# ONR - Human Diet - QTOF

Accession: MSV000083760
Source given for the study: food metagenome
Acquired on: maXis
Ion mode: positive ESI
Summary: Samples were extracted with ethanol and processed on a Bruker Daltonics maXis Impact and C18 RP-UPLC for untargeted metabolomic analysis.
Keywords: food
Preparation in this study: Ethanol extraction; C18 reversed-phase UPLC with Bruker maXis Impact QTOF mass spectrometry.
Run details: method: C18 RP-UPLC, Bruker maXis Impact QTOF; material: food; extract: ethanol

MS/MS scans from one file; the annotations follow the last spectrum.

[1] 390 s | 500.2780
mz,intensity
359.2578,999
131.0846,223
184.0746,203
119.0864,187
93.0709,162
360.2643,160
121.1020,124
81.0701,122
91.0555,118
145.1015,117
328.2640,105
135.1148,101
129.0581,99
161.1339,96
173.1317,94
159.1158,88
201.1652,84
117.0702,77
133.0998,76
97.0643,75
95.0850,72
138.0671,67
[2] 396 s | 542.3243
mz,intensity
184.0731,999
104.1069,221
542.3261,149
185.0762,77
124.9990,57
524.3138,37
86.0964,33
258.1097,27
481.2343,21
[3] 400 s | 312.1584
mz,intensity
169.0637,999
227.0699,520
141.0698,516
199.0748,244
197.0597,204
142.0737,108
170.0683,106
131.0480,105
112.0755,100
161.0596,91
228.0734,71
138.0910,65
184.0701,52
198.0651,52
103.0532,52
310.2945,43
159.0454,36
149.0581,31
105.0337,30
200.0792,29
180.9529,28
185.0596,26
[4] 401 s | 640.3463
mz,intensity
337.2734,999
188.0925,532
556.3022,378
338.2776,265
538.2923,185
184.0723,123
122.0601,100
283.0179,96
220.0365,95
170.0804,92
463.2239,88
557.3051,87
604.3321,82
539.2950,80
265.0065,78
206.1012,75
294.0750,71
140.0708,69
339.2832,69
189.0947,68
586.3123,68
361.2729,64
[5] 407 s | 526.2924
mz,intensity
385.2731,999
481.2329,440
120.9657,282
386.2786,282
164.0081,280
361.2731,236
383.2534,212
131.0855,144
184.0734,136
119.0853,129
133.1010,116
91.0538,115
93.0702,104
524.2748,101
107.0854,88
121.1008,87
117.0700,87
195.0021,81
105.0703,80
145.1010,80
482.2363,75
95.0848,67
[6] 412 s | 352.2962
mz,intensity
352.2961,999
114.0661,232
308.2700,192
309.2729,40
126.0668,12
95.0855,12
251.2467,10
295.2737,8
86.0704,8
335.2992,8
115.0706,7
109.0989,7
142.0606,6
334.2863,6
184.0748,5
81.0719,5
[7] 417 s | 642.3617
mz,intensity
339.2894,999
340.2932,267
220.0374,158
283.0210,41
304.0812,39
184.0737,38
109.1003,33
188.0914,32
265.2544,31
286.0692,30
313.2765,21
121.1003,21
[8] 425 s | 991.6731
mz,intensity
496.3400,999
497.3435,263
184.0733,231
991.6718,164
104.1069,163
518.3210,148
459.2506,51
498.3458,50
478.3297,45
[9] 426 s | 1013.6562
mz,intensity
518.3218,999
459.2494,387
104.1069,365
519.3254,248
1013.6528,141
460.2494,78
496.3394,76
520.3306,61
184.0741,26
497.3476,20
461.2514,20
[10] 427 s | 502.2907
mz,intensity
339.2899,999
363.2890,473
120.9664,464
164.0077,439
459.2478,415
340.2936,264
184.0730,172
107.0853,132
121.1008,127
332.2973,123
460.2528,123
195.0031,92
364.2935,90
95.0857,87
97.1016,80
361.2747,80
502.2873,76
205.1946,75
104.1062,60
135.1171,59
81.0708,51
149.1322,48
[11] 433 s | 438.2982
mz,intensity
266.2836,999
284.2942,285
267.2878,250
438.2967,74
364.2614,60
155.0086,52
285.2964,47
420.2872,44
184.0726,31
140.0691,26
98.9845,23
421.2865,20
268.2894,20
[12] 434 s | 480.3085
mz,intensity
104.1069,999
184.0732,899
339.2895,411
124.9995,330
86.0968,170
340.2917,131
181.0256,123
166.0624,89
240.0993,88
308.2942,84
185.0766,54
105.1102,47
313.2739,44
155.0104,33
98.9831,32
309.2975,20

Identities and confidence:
1 (500.2780): The ion is C25H43NO7P+.
Peak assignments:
  81.0701: C6H9+
  95.0850: C7H11+
  97.0643: C6H9O+
  117.0702: C9H9+
  121.1020: C9H13+
  131.0846: C10H11+
  145.1015: C11H13+
  159.1158: C12H15+
  173.1317: C13H17+
  328.2640: C22H34NO+ (C3H9O6P lost)
  359.2578: C23H35O3+ (C2H8NO4P lost)
  360.2643: C19H39NO3P+ (C6H4O4 lost)
2 (542.3243): [M+H]+ of LPC 20:5, C28H48NO7P (rule-based lipid annotation). The chain is known only by its carbons and double bonds.
Peak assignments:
  104.1069: C5H14NO+
  124.9990: C2H6O4P+
  542.3261: C28H49NO7P+ (precursor)
3 (312.1584): The ion is C19H22NO3+.
Peak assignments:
  103.0532: C8H7+
  112.0755: C6H10NO+
  131.0480: C9H7O+ (C10H15NO2 lost)
  138.0910: C8H12NO+ (C11H10O2 lost)
  141.0698: C11H9+ (C8H13NO3 lost)
  161.0596: C10H9O2+ (C9H13NO lost)
  169.0637: C12H9O+ (C7H13NO2 lost)
  197.0597: C13H9O2+ (C6H13NO lost)
  199.0748: C13H11O2+ (C6H11NO lost)
  227.0699: C14H11O3+ (C5H11N lost)
4 (640.3463): Ion C29H55NO12P+, likely [M+H]+ of C29H54NO12P; structure open.
Chance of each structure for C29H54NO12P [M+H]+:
  CCCCCC=CCC=CCCCCCCCC(=O)OCC(O)COP(=O)(O)OCCNCC1(O)OCC(O)C(O)C1O: 0.44
  CCCCCC=CCC=CCCCCCCCC(=O)OC(CO)COP(=O)(O)OCCNCC1(O)OCC(O)C(O)C1O: 0.27
  Hexosyl LPE 18:2, CCCCCC=CCC=CCCCCCCCC(=O)OC(CO)COP(=O)(O)OCCNC1OC(CO)C(O)C(O)C1O: 0.06
  none of these: 0.23
Peak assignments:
  122.0601: C7H8NO+
  140.0708: C7H10NO2+
  170.0804: C8H12NO3+
  206.1012: C8H16NO5+
  220.0365: C7H11NO5P+
  294.0750: C17H12NO4+
  337.2734: C21H37O3+
  361.2729: C23H37O3+
  538.2923: C28H45NO7P+ (CH10O5 lost)
  556.3022: C28H47NO8P+ (CH8O4 lost)
  586.3123: C29H49NO9P+ (3 H2O lost)
5 (526.2924): The ion is C27H45NO7P+.
Peak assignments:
  91.0538: C7H7+
  93.0702: C7H9+
  95.0848: C7H11+
  105.0703: C8H9+
  107.0854: C8H11+
  117.0700: C9H9+
  119.0853: C9H11+
  121.1008: C9H13+
  131.0855: C10H11+
  133.1010: C10H13+
  145.1010: C11H13+
  361.2731: C23H37O3+ (C4H8NO4P lost)
  385.2731: C25H37O3+ (C2H8NO4P lost)
  481.2329: C25H38O7P+ (C2H7N lost)
6 (352.2962): Best ion formula, uncertain: C20H38N3O2+.
Peak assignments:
  95.0855: C7H11+
  114.0661: C4H8N3O+
  126.0668: C5H8N3O+
  308.2700: C18H34N3O+ (C2H4O lost)
  352.2961: C20H38N3O2+ (precursor)
7 (642.3617): Not annotated.
8 (991.6731): The ion is C48H101N2O14P2+.
Peak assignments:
  104.1069: C5H14NO+
  991.6718: C48H101N2O14P2+ (precursor)
9 (1013.6562): The ion is C48H100N2NaO14P2+. Class: Glycerophospholipids.
Peak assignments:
  104.1069: C5H14NO+
  1013.6528: C48H100N2NaO14P2+ (precursor)
10 (502.2907): The ion is C23H46NNaO7P+.
Peak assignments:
  95.0857: C7H11+
  97.1016: C7H13+
  104.1062: C5H14NO+
  107.0853: C8H11+
  121.1008: C9H13+
  135.1171: C10H15+
  149.1322: C11H17+
  164.0077: C2H8NNaO4P+
  195.0031: C3H9NaO6P+
  205.1946: C15H25+
  339.2899: C21H39O3+ (C2H7NNaO4P lost)
  459.2478: C21H41NaO7P+ (C2H5N lost)
  502.2873: C23H46NNaO7P+ (precursor)
11 (438.2982): Tentative: LPE O-16:1 (C21H44NO6P, [M+H]+).
Peak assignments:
  98.9845: H4O4P+
  266.2836: C18H36N+ (C3H9O6P lost)
  284.2942: C18H38NO+ (C3H7O5P lost)
  364.2614: C18H39NO4P+ (C3H6O2 lost)
  420.2872: C21H43NO5P+ (H2O lost)
  438.2967: C21H45NO6P+ (precursor)
12 (480.3085): The ion is C23H47NO7P+.
Peak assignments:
  86.0968: C5H12N+
  104.1069: C5H14NO+
  124.9995: C2H6O4P+
  166.0624: C5H13NO3P+
  181.0256: C5H10O5P+
  240.0993: C8H19NO5P+
  308.2942: C20H38NO+ (C3H9O6P lost)
  313.2739: C19H37O3+ (C4H10NO4P lost)
  339.2895: C21H39O3+ (C2H8NO4P lost)
